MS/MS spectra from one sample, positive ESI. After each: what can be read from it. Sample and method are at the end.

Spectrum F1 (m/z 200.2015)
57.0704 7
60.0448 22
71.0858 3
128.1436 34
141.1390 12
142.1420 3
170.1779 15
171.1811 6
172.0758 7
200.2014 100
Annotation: Ion C12H26NO+, likely [M+H]+ of C12H25NO; structure open. Confidence 0.92. RT 324 s.
Fragment ions: 57.0704: C4H9+ (C8H17NO lost) | 60.0448: C2H6NO+ (C10H20 lost) | 71.0858: C5H11+ (C7H15NO lost) | 128.1436: C8H18N+ (C4H8O lost) | 200.2014: precursor

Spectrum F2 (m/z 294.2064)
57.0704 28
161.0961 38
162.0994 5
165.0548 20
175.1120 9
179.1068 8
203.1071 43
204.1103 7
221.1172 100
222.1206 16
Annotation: Composition C17H28NO3+; not identified further. Confidence 1.00. RT 329 s.
Fragment ions: 57.0704: C4H9+ | 161.0961: C11H13O+ (C6H15NO2 lost) | 165.0548: C9H9O3+ (C8H19N lost) | 175.1120: C12H15O+ (C5H13NO2 lost) | 179.1068: C11H15O2+ (C6H13NO lost) | 221.1172: C13H17O3+ (C4H11N lost)

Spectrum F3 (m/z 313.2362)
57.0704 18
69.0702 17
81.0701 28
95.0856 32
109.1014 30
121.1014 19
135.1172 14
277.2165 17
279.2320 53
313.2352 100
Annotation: Unknown. RT 324 s.

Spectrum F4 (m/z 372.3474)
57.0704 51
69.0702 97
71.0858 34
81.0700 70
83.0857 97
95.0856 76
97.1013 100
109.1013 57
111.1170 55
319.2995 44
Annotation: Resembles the [M+H]+ spectrum of FA 22:1 amide (m/z 338.3417); the precursor differs by +H2O2. Likely C22H45NO3, observed as [M+H]+. The scaffold is a hypothesis. RT 328 s.
Fragment ions: 57.0704: C4H9+ | 69.0702: C5H9+ | 71.0858: C5H11+ | 81.0700: C6H9+ | 83.0857: C6H11+ | 95.0856: C7H11+ | 97.1013: C7H13+ | 109.1013: C8H13+ | 111.1170: C8H15+

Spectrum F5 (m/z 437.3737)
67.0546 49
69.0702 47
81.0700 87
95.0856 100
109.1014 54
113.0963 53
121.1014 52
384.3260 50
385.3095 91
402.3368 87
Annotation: Formula only (level 4): C26H48N2O3, [M+H]+. RT 323 s.
Fragment ions: 67.0546: C5H7+ | 69.0702: C5H9+ | 81.0700: C6H9+ | 95.0856: C7H11+ | 109.1014: C8H13+ | 113.0963: C7H13O+ | 384.3260: C26H42NO+ (2 H2O + NH3 lost) | 402.3368: C26H44NO2+ (H2O + NH3 lost)

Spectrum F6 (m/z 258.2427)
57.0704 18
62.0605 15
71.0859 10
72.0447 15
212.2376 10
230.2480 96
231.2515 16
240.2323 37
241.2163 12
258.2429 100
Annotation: Ion C15H32NO2+, likely [M+H]+ of C15H31NO2; structure open. Confidence 0.91. RT 322 s.
Ranked candidates for C15H31NO2 [M+H]+: CCCCCCCCCCCCN(C=O)CCO (in silico) 20% | other 80%
Fragment ions: 57.0704: C4H9+ | 62.0605: C2H8NO+ (C13H24O lost) | 71.0859: C5H11+ (C10H21NO2 lost) | 72.0447: C3H6NO+ (C12H26O lost) | 212.2376: C14H30N+ (CH2O2 lost) | 230.2480: C14H32NO+ (CO lost) | 240.2323: C15H30NO+ (H2O lost) | 241.2163: C15H29O2+ (NH3 lost) | 258.2429: precursor

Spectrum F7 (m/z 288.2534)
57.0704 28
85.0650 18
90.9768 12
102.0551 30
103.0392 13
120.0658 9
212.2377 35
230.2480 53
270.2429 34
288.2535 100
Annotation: Ion C16H34NO3+, likely [M+H]+ of C16H33NO3; structure open. Confidence 0.92. RT 319 s.
Fragment ions: 57.0704: C4H9+ | 85.0650: C5H9O+ | 102.0551: C4H8NO2+ (C12H26O lost) | 103.0392: C4H7O3+ (C12H27N lost) | 120.0658: C4H10NO3+ (C12H24 lost) | 212.2377: C14H30N+ (C2H4O3 lost) | 230.2480: C14H32NO+ (C2H2O2 lost) | 270.2429: C16H32NO2+ (H2O lost) | 288.2535: precursor

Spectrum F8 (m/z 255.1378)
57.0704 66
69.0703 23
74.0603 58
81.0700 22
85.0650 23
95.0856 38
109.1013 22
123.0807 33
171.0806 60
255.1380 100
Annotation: Composition C17H19O2+; not identified further. Confidence 0.96. RT 317 s.
Fragment ions: 57.0704: C4H9+ (C13H10O2 lost) | 69.0703: C5H9+ (C12H10O2 lost) | 81.0700: C6H9+ (C11H10O2 lost) | 85.0650: C5H9O+ (C12H10O lost) | 95.0856: C7H11+ (C10H8O2 lost) | 109.1013: C8H13+ (C9H6O2 lost) | 123.0807: C8H11O+ (C9H8O lost) | 171.0806: C12H11O+ (C5H8O lost) | 255.1380: precursor

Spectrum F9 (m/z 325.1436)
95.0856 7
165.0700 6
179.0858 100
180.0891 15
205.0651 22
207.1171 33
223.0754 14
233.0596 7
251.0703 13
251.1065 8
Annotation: Composition C20H21O4+; not identified further. Confidence 1.00. RT 325 s.
Fragment ions: 95.0856: C7H11+ | 165.0700: C13H9+ (C7H12O4 lost) | 179.0858: C14H11+ (C6H10O4 lost) | 205.0651: C15H9O+ (C5H12O3 lost) | 207.1171: C16H15+ (C4H6O4 lost) | 223.0754: C15H11O2+ (C5H10O2 lost) | 251.0703: C16H11O3+ (C4H10O lost) | 251.1065: C17H15O2+ (C3H6O2 lost)

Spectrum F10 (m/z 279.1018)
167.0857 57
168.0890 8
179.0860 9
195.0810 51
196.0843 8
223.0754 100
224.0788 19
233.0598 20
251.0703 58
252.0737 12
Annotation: Ion C18H15O3+, likely [M+H]+ of C18H14O3; structure open. Confidence 0.96. RT 322 s.
Ranked candidates for C18H14O3 [M+H]+: 2-ethoxy-3-phenylnaphthalene-1,4-dione, CCOC1=C(c2ccccc2)C(=O)c2ccccc2C1=O 34% | 2-ethoxy-6-phenylnaphthalene-1,4-dione, CCOC1=CC(=O)c2cc(-c3ccccc3)ccc2C1=O 12% | 2-(4-ethoxyphenyl)naphthalene-1,4-dione, CCOc1ccc(C2=CC(=O)c3ccccc3C2=O)cc1 5% | 2-ethoxy-5-phenylnaphthalene-1,4-dione, CCOC1=CC(=O)c2c(cccc2-c2ccccc2)C1=O 3% | other 46%
Fragment ions: 167.0857: C13H11+ (C5H4O3 lost) | 179.0860: C14H11+ (C4H4O3 lost) | 195.0810: C14H11O+ (C4H4O2 lost) | 223.0754: C15H11O2+ (C3H4O lost) | 233.0598: C16H9O2+ (C2H6O lost) | 251.0703: C16H11O3+ (C2H4 lost)

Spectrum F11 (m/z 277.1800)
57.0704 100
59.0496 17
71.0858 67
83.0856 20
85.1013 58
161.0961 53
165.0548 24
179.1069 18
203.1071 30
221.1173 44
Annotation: Composition C17H25O3+; not identified further. Confidence 1.00. RT 328 s.
Fragment ions: 57.0704: C4H9+ | 59.0496: C3H7O+ | 71.0858: C5H11+ | 83.0856: C6H11+ (C11H14O3 lost) | 85.1013: C6H13+ (C11H12O3 lost) | 161.0961: C11H13O+ (C6H12O2 lost) | 165.0548: C9H9O3+ (C8H16 lost) | 179.1069: C11H15O2+ (C6H10O lost) | 203.1071: C13H15O2+ (C4H10O lost) | 221.1173: C13H17O3+ (C4H8 lost)

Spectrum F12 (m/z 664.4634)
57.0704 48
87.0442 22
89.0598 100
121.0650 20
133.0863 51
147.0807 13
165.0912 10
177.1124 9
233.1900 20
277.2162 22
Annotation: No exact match. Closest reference: Nonoxynol-9, CCCCCCCCCc1ccc(OCCOCCOCCOCCOCCOCCOCCOCCOCCO)cc1 ([M+NH4]+ 634.4525), shifted by +30.0106 (+CH2O). So [M+NH4]+ of C34H62O11. The formula is firmer than the structure. RT 326 s.
Fragment ions: 57.0704: C4H9+ | 87.0442: C4H7O2+ | 89.0598: C4H9O2+ | 121.0650: C8H9O+ | 133.0863: C6H13O3+ | 147.0807: C10H11O+ | 165.0912: C10H13O2+ | 177.1124: C8H17O4+ | 277.2162: C18H29O2+

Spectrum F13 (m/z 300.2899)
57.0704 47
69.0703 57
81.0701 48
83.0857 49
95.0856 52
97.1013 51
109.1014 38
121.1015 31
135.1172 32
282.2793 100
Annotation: Composition C18H38NO2+; not identified further. Confidence 1.00. RT 320 s.
Fragment ions: 57.0704: C4H9+ | 69.0703: C5H9+ | 81.0701: C6H9+ | 83.0857: C6H11+ | 95.0856: C7H11+ | 97.1013: C7H13+ | 109.1014: C8H13+ (C10H25NO2 lost) | 135.1172: C10H15+ (C8H23NO2 lost) | 282.2793: C18H36NO+ (H2O lost)

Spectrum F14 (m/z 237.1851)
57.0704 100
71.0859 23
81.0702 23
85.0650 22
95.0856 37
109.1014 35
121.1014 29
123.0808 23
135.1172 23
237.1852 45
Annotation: Composition C15H25O2+; not identified further. Confidence 1.00. RT 320 s.
Fragment ions: 57.0704: C4H9+ (C11H16O2 lost) | 71.0859: C5H11+ (C10H14O2 lost) | 81.0702: C6H9+ (C9H16O2 lost) | 85.0650: C5H9O+ (C10H16O lost) | 95.0856: C7H11+ (C8H14O2 lost) | 109.1014: C8H13+ (C7H12O2 lost) | 123.0808: C8H11O+ (C7H14O lost) | 135.1172: C10H15+ (C5H10O2 lost) | 237.1852: precursor

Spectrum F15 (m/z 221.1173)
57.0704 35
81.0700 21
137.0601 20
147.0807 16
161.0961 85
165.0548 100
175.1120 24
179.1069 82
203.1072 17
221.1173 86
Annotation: Composition C13H17O3+; not identified further. Confidence 1.00. Co-elutes with F11, which gives this ion as a fragment: possibly formed in the source. RT 329 s.
Fragment ions: 57.0704: C4H9+ (C9H8O3 lost) | 81.0700: C6H9+ (C7H8O3 lost) | 137.0601: C8H9O2+ (C5H8O lost) | 147.0807: C10H11O+ (C3H6O2 lost) | 161.0961: C11H13O+ (C2H4O2 lost) | 165.0548: C9H9O3+ (C4H8 lost) | 175.1120: C12H15O+ (CH2O2 lost) | 179.1069: C11H15O2+ (C2H2O lost) | 203.1072: C13H15O2+ (H2O lost) | 221.1173: precursor

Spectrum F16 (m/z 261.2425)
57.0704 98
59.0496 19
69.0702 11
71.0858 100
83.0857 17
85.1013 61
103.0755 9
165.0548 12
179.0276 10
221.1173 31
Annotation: Ion C15H33O3+, likely [M+H]+ of C15H32O3; structure open. Confidence 0.98. RT 326 s.
Fragment ions: 57.0704: C4H9+ | 59.0496: C3H7O+ | 69.0702: C5H9+ (C10H24O3 lost) | 71.0858: C5H11+ (C10H22O3 lost) | 83.0857: C6H11+ (C9H22O3 lost) | 85.1013: C6H13+ (C9H20O3 lost) | 103.0755: C5H11O2+ (C10H22O lost)

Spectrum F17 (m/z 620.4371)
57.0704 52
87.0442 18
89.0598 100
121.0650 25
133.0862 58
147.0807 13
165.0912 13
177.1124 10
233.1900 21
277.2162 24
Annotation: Level 3: related to the [M+NH4]+ ion of Nonoxynol-9, CCCCCCCCCc1ccc(OCCOCCOCCOCCOCCOCCOCCOCCOCCO)cc1, with -CH2 (-14.0157 Da). Formula C32H58O10, [M+NH4]+. Probably one CH2 fewer (demethylated form or lower homolog); the site is not known. The formula is firmer than the structure. RT 327 s.
Fragment ions: 57.0704: C4H9+ | 87.0442: C4H7O2+ | 89.0598: C4H9O2+ | 121.0650: C8H9O+ | 133.0862: C6H13O3+ | 147.0807: C10H11O+ | 165.0912: C10H13O2+ | 177.1124: C8H17O4+ | 233.1900: C16H25O+ | 277.2162: C18H29O2+

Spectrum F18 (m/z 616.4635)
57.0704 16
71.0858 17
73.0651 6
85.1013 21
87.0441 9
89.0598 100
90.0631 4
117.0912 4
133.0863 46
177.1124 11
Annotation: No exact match. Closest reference: Polidocanol, CCCCCCCCCCCCOCCOCCOCCOCCOCCOCCOCCOCCOCCO ([M+NH4]+ 600.4681), shifted by +15.9949 (+O). Formula C30H62O11, [M+NH4]+. Suggests an extra oxygen (hydroxylated or oxidized form). The formula is firmer than the structure. RT 318 s.
Fragment ions: 57.0704: C4H9+ | 71.0858: C5H11+ | 73.0651: C4H9O+ | 85.1013: C6H13+ | 87.0441: C4H7O2+ | 89.0598: C4H9O2+ | 117.0912: C6H13O2+ | 133.0863: C6H13O3+ | 177.1124: C8H17O4+

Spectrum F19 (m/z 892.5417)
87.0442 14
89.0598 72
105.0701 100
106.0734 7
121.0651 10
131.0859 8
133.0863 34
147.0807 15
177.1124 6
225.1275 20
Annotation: Ion C48H78NO14+, likely [M+NH4]+ of C48H74O14; structure open. Confidence 0.95. RT 332 s.
Ranked candidates for C48H74O14 [M+NH4]+: CC(c1ccccc1)c1ccc(OCCOCCOCCOCCOCCOCCOCCOCCOCCOCCOCCOCCOCCO)c(C(C)c2ccccc2)c1 30% | other 70%
Fragment ions: 87.0442: C4H7O2+ | 105.0701: C8H9+ | 121.0651: C8H9O+ | 131.0859: C10H11+ | 147.0807: C10H11O+ | 225.1275: C16H17O+

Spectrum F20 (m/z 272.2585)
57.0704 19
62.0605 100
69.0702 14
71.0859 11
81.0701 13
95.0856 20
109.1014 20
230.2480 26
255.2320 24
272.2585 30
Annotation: NAE 14:0, C16H33NO2, [M+H]+; N-acylethanolamine by its class-specific fragments. RT 332 s.
Fragment ions: 57.0704: C4H9+ | 62.0605: C2H8NO+ | 69.0702: C5H9+ | 71.0859: C5H11+ | 81.0701: C6H9+ (C10H25NO2 lost) | 95.0856: C7H11+ (C9H23NO2 lost) | 109.1014: C8H13+ (C8H21NO2 lost) | 230.2480: C14H32NO+ (C2H2O lost) | 255.2320: C16H31O2+ (NH3 lost) | 272.2585: precursor

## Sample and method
MS platform: Q Exactive
Run type: blank
Study: Mono-Colonized GF Reporter Mice
